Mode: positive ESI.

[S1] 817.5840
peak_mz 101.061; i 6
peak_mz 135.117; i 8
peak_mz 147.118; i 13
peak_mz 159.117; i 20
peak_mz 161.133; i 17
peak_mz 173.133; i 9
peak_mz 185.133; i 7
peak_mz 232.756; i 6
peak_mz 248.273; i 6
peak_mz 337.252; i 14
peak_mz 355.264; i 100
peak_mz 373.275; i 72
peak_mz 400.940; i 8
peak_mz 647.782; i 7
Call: The ion is C48H81O10+. Class: Steroids and steroid derivatives. (p = 1.00). tR 552 s.
Structure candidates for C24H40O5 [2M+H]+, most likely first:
Muricholic acid, CC(CCC(=O)O)C1CCC2C3C(O)C(O)C4CC(O)CCC4(C)C3CCC12C: 30%
3a,4b,7a-trihydroxy-5b-cholanoic acid, CC(CCC(=O)O)C1CCC2C3C(O)CC4C(O)C(O)CCC4(C)C3CCC12C: 3%
none of these: 67%
Assigned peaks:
373.275 C24H37O3+
355.264 C24H35O2+
185.133 C14H17+
173.133 C13H17+
161.133 C12H17+
159.117 C12H15+
147.118 C11H15+
135.117 C10H15+
101.061 C5H9O2+

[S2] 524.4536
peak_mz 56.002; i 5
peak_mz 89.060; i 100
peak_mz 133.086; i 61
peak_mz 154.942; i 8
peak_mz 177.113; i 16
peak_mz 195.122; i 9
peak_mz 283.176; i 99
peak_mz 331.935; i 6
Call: Ion C28H62NO7+, likely [M+NH4]+ of C28H58O7; structure open. (p = 0.94). tR 712 s.
Structure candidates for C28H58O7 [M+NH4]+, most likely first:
CCCCCCCCCCCCCCCCOCCOCCOCCOCCOCCOCCO: 45%
CCCCCCCCCCCCCCC(C)OCCOCCOCCOCCOCCOCCO (in silico): 4%
none of these: 51%
Assigned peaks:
283.176 C12H27O7+

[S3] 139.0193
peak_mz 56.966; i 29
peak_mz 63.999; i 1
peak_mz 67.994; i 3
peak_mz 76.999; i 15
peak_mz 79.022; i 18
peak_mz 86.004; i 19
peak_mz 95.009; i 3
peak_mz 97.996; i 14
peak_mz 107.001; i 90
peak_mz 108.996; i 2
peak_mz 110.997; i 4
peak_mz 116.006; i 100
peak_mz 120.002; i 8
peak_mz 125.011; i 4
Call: No annotation. tR 523 s.

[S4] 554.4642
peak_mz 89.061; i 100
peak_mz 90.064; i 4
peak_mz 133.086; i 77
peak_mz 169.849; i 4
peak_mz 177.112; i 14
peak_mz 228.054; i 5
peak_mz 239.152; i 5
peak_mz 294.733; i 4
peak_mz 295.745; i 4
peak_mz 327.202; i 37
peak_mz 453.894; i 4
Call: Ion C29H64NO8+, likely [M+NH4]+ of C29H60O8; structure open. (p = 0.98). tR 699 s.
Structure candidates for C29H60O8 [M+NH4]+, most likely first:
CCCCCCCCCCCCCCCOCCOCCOCCOCCOCCOCCOCCO: 24%
CCCCCCCCCCCCCC(C)OCCOCCOCCOCCOCCOCCOCCO (in silico): 6%
none of these: 70%
Assigned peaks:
327.202 C14H31O8+

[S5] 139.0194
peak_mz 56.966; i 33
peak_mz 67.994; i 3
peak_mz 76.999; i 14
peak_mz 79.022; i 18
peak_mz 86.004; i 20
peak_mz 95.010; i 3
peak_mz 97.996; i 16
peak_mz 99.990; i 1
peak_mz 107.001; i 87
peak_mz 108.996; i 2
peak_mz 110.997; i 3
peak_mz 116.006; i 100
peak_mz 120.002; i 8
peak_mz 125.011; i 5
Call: Not annotated. tR 538 s.

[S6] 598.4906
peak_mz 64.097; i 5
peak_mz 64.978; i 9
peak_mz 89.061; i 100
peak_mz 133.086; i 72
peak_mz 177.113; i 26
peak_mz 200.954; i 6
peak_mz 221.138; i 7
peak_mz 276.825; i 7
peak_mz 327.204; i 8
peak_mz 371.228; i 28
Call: Ion C31H68NO9+, likely [M+NH4]+ of C31H64O9; structure open. (p = 0.92). tR 698 s.
Structure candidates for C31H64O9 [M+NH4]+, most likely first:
CCCCCCCCCCCCCCCOCCOCCOCCOCCOCCOCCOCCOCCO: 26%
CCCCCCCCCCCCCC(C)OCCOCCOCCOCCOCCOCCOCCOCCO (in silico): 5%
CC(C)CCCC(C)CCCC(C)CCOCCOCCOCCOCCOCCOCCOCCOCCO: 4%
none of these: 65%
Assigned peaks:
371.228 C16H35O9+

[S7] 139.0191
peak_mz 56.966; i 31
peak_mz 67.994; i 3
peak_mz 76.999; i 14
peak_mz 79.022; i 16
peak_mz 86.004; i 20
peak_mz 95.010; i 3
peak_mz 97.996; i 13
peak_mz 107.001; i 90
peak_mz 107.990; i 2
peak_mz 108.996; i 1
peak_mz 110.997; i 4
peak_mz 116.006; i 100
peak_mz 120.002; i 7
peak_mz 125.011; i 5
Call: Not annotated. tR 590 s.

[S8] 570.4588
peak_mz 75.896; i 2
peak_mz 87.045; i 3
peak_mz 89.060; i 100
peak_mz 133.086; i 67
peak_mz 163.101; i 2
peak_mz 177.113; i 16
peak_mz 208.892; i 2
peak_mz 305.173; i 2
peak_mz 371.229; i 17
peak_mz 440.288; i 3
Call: Ion C29H64NO9+, likely [M+NH4]+ of C29H60O9; structure open. Class: Organooxygen compounds. (p = 0.96). tR 698 s.
Structure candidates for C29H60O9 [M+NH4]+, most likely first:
CCCCCCCCCCCC(C)OCCOCCOCCOCCOCCOCCOCCOCCO: 26%
CCCCCCCCCCCCCOCCOCCOCCOCCOCCOCCOCCOCCO: 14%
CCCCCCCCCCC(CC)OCCOCCOCCOCCOCCOCCOCCOCCO (in silico): 4%
CCCCCCC(CCCCCC)OCCOCCOCCOCCOCCOCCOCCOCCO (in silico): 3%
none of these: 53%
Assigned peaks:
371.229 C16H35O9+
177.113 C8H17O4+
133.086 C6H13O3+
89.060 C4H9O2+

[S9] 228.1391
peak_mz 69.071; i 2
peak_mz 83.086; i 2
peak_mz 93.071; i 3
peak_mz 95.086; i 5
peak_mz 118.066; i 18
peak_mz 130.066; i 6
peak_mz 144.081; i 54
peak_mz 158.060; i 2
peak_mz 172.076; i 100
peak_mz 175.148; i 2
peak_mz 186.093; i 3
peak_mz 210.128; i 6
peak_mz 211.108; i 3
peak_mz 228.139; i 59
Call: The ion is C15H18NO+. (p = 1.00). tR 633 s.
Assigned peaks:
228.139 precursor
210.128 C15H16N+
172.076 C11H10NO+
144.081 C10H10N+
130.066 C9H8N+
118.066 C8H8N+
95.086 C7H11+

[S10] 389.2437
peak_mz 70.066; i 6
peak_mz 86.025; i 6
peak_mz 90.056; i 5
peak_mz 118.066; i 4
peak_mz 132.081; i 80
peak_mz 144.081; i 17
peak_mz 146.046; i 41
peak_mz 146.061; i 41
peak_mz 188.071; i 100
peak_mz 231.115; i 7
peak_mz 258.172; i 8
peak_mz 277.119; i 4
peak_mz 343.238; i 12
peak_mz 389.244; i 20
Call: Level 3: related to the [M+H]+ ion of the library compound, CCCCCCCCCNC(Cc1c[nH]c2ccccc12)C(=O)O, with +C2H2O2 (+58.0055 Da). (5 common, 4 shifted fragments) That gives C22H32N2O4 ([M+H]+). The scaffold is a hypothesis. tR 540 s.
Assigned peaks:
389.244 precursor
343.238 C21H31N2O2+
188.071 C11H10NO2+
146.061 C9H8NO+
146.046 C5H8NO4+
144.081 C10H10N+
132.081 C9H10N+
118.066 C8H8N+

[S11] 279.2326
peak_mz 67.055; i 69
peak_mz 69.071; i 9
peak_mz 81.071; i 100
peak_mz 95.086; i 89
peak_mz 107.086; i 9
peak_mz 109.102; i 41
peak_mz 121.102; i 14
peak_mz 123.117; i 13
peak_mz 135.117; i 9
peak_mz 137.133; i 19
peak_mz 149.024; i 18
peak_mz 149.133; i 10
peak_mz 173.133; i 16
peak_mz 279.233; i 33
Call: The ion is C18H31O2+. Class: Fatty Acyls. (p = 1.00). tR 664 s.
Assigned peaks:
279.233 precursor
149.133 C11H17+
137.133 C10H17+
135.117 C10H15+
123.117 C9H15+
121.102 C9H13+
109.102 C8H13+
107.086 C8H11+
95.086 C7H11+
81.071 C6H9+
69.071 C5H9+
67.055 C5H7+

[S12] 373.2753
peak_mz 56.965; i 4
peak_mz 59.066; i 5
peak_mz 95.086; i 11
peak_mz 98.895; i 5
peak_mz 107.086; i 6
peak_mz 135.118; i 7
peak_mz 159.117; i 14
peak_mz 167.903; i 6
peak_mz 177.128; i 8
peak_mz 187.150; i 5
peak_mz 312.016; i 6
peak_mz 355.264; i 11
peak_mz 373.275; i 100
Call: The ion is C24H37O3+. (p = 0.93). tR 618 s.
Assigned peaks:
373.275 precursor
355.264 C24H35O2+
187.150 C14H19+
177.128 C12H17O+
159.117 C12H15+
135.118 C10H15+
107.086 C8H11+
95.086 C7H11+

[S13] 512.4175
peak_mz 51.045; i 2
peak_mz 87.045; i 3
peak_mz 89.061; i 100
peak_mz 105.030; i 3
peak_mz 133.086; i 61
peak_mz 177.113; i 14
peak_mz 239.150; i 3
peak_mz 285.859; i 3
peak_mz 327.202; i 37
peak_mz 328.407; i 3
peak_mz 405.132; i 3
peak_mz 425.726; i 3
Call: Ion C26H58NO8+, likely [M+NH4]+ of C26H54O8; structure open. Class: Organooxygen compounds. (p = 0.96). tR 686 s.
Structure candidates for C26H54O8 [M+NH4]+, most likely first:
Dodecylheptaglycol, CCCCCCCCCCCCOCCOCCOCCOCCOCCOCCOCCO: 30%
CCCCCCCCCCC(C)OCCOCCOCCOCCOCCOCCOCCO (in silico): 5%
none of these: 65%
Assigned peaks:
327.202 C14H31O8+
177.113 C8H17O4+
133.086 C6H13O3+
89.061 C4H9O2+

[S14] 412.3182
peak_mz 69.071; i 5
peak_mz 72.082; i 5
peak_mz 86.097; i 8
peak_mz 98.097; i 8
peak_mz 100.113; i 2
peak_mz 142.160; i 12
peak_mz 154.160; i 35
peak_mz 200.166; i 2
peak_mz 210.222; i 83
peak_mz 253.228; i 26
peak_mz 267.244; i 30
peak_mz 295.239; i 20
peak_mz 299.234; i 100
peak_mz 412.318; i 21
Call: Tentative composition C22H42N3O4+. (p = 0.59). tR 524 s.
Assigned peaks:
412.318 precursor
299.234 C16H31N2O3+
295.239 C17H31N2O2+
267.244 C16H31N2O+
253.228 C15H29N2O+
210.222 C14H28N+
154.160 C10H20N+
142.160 C9H20N+
98.097 C6H12N+
86.097 C5H12N+
72.082 C4H10N+
69.071 C5H9+

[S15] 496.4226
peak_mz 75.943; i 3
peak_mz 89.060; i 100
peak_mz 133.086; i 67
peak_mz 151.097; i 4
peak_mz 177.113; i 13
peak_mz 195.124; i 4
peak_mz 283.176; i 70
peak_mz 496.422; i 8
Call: Ion C26H58NO7+, likely [M+NH4]+ of C26H54O7; structure open. Class: Organooxygen compounds. (p = 0.92). tR 688 s.
Structure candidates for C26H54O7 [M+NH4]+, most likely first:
3,6,9,12,15,18-Hexaoxadotriacontan-1-ol, CCCCCCCCCCCCCCOCCOCCOCCOCCOCCOCCO: 30%
CCCCCCCCCCCCC(C)OCCOCCOCCOCCOCCOCCO (in silico): 7%
none of these: 63%
Assigned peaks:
496.422 precursor
283.176 C12H27O7+
195.124 C8H19O5+

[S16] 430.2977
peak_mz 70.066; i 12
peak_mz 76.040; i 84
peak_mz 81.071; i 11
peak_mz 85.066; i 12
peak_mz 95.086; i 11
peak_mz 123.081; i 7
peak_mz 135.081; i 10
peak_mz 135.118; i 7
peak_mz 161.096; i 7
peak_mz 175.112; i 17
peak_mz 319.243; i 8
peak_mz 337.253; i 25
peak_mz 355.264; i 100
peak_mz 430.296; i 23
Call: The ion is C26H40NO4+. (p = 0.96). tR 544 s.
Assigned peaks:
430.296 precursor
355.264 C24H35O2+
337.253 C24H33O+
319.243 C24H31+
175.112 C12H15O+
161.096 C11H13O+
135.118 C10H15+
135.081 C9H11O+
123.081 C8H11O+
95.086 C7H11+
85.066 C5H9O+
81.071 C6H9+
76.040 C2H6NO2+
70.066 C4H8N+

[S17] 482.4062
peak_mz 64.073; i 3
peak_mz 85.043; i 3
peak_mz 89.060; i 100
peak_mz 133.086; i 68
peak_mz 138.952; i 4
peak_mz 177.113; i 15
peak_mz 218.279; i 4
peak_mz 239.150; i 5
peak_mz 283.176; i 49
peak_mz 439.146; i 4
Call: Ion C25H56NO7+, likely [M+NH4]+ of C25H52O7; structure open. Class: Organooxygen compounds. (p = 0.93). tR 701 s.
Structure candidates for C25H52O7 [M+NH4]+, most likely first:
CCCCCCCCCCCCCOCCOCCOCCOCCOCCOCCO: 28%
CCCCCCCCCCCC(C)OCCOCCOCCOCCOCCOCCO (in silico): 6%
none of these: 66%
Assigned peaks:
283.176 C12H27O7+
239.150 C10H23O6+

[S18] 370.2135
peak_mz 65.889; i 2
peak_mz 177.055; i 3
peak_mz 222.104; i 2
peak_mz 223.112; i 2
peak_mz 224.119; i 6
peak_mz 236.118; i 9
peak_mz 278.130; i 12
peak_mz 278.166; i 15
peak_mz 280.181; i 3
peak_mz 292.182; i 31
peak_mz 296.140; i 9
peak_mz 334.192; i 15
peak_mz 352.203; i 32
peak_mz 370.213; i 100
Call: Ion C21H28N3O3+, likely [M+H]+ of C21H27N3O3; structure open. (p = 0.84). tR 532 s.
Assigned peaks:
370.213 precursor
352.203 C21H26N3O2+
334.192 C21H24N3O+
296.140 C17H18N3O2+
292.182 C19H22N3+
280.181 C18H22N3+
278.166 C18H20N3+
224.119 C14H14N3+
223.112 C16H15O+
222.104 C14H12N3+
177.055 C10H9O3+

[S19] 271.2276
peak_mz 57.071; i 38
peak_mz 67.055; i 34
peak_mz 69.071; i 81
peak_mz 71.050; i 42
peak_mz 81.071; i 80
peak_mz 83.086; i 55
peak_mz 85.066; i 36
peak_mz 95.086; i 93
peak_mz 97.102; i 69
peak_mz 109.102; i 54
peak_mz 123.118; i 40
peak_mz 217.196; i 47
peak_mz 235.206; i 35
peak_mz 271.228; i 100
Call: The ion is C16H31O3+. (p = 0.97). tR 665 s.
Assigned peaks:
271.228 precursor
235.206 C16H27O+
217.196 C16H25+
123.118 C9H15+
109.102 C8H13+
97.102 C7H13+
95.086 C7H11+
85.066 C5H9O+
83.086 C6H11+
81.071 C6H9+
71.050 C4H7O+
69.071 C5H9+
67.055 C5H7+
57.071 C4H9+

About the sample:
Acquired on: Q Exactive
Study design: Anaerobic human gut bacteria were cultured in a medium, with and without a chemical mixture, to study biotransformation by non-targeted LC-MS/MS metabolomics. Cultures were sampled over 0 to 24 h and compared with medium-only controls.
Sample metadata: extract: methanol-water 4:1; time: 24 h; method: C18 reverse phase, positive ESI, Q Exactive; run type: medium control; treatment: chemical mixture added
Dataset: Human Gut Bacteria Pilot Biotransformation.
